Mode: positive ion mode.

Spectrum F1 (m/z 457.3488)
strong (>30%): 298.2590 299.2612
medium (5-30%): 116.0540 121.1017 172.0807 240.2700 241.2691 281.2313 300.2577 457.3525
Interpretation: Ion C25H49N2O3S+, likely [M+H]+ of C25H48N2O3S; structure open. Class: Carboxylic acids and derivatives. Confidence 0.92. Observed at 8.5 min.
Peaks:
- 457.3525 C25H49N2O3S+ precursor
- 298.2590 C18H36NS+
- 281.2313 C18H33S+
- 240.2700 C16H34N+
- 172.0807 C8H14NOS+
- 121.1017 C9H13+
- 116.0540 C5H10NS+

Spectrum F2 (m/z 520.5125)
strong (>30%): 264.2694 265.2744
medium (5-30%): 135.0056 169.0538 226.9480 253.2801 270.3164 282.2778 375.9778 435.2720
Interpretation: Lipid: Cer 18:1;O2/16:0 (C34H67NO3, [M+H-H2O]+). Observed at 11.0 min.
Peaks:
- 270.3164 C18H40N+
- 264.2694 C18H34N+

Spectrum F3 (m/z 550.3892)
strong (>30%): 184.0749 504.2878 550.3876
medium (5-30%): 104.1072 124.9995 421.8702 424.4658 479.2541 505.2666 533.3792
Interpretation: Level 3: LPC 20:1 | C28H56NO7P | [M+H]+. Observed at 7.0 min.
Peaks:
- 550.3876 C28H57NO7P+ precursor
- 184.0749 C5H15NO4P+
- 104.1072 C5H14NO+

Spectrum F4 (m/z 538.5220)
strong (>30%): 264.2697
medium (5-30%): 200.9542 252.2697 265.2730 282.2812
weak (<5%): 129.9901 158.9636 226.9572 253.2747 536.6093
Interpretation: Cer 18:1;O2/16:0, C34H67NO3, [M+H]+; ceramide by its class-specific fragments. Observed at 11.0 min.
Peaks:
- 282.2812 C18H36NO+
- 264.2697 C18H34N+
- 252.2697 C17H34N+

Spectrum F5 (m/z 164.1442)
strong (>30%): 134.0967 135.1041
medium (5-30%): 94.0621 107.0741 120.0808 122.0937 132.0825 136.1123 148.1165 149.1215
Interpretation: Ion C11H18N+, likely [M+H]+ of C11H17N; structure open. Class: Pyridines and derivatives. Confidence 0.97. Observed at 9.9 min.
Peaks:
- 149.1215 C10H15N+•
- 136.1123 C9H14N+
- 135.1041 C9H13N+•
- 134.0967 C9H12N+
- 120.0808 C8H10N+

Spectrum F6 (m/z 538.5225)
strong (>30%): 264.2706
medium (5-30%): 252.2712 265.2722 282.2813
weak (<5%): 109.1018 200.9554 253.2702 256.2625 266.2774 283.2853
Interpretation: [M+H]+ of Cer 18:1;O2/16:0, C34H67NO3 (rule-based lipid annotation). Observed at 11.0 min.
Peaks:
- 282.2813 C18H36NO+
- 264.2706 C18H34N+
- 252.2712 C17H34N+

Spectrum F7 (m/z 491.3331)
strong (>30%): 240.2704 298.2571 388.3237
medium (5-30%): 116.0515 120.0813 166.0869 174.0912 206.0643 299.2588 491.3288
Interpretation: Ion C28H47N2O3S+, likely [M+H]+ of C28H46N2O3S; structure open. Class: Carboxylic acids and derivatives. Confidence 0.92. Observed at 8.8 min.
Peaks:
- 491.3288 C28H47N2O3S+ precursor
- 388.3237 C25H42NO2+
- 298.2571 C18H36NS+
- 240.2704 C16H34N+
- 206.0643 C11H12NOS+
- 174.0912 C11H12NO+
- 166.0869 C9H12NO2+
- 120.0813 C8H10N+
Structure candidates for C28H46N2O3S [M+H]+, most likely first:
- CCCCCCCCCCCCCCCC1NC(C(=O)NC(Cc2ccccc2)C(=O)O)CS1 (in silico) (19%)
- not listed (81%)

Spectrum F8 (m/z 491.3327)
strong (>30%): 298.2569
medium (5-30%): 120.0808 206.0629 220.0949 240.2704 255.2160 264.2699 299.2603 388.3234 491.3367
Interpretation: Ion C28H47N2O3S+, likely [M+H]+ of C28H46N2O3S; structure open. Class: Carboxylic acids and derivatives. Confidence 0.94. Observed at 8.7 min.
Peaks:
- 491.3367 C28H47N2O3S+ precursor
- 388.3234 C25H42NO2+
- 298.2569 C18H36NS+
- 264.2699 C18H34N+
- 255.2160 C16H31S+
- 240.2704 C16H34N+
- 120.0808 C8H10N+
Structure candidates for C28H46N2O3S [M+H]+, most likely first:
- CCCCCCCCCCCCCCCC1NC(C(=O)NC(Cc2ccccc2)C(=O)O)CS1 (in silico) (19%)
- not listed (81%)

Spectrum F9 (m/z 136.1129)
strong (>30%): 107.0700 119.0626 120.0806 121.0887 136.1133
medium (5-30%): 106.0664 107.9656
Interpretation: The ion is C9H14N+. Confidence 1.00. Observed at 7.7 min.
Peaks:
- 136.1133 C9H14N+ precursor
- 121.0887 C8H11N+•
- 120.0806 C8H10N+
- 106.0664 C7H8N+

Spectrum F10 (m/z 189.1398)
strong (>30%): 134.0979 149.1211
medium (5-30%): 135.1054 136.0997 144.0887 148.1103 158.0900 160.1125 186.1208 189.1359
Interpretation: The ion is C12H17N2+. Confidence 1.00. Observed at 10.5 min.
Peaks:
- 160.1125 C11H14N+
- 149.1211 C10H15N+•
- 135.1054 C9H13N+•
- 134.0979 C9H12N+

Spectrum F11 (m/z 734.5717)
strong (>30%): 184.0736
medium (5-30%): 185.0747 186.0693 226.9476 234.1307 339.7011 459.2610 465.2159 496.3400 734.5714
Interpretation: Level 3: PC 32:0 | C40H80NO8P | [M+H]+. Observed at 8.9 min.
Peaks:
- 734.5714 C40H81NO8P+ precursor
- 496.3400 C24H51NO7P+
- 184.0736 C5H15NO4P+

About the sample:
Source: Homo sapiens
Instrument: maXis
Preparation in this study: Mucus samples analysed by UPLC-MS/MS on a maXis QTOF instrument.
Material: sinus mucus
Project: CF sinusitis samples
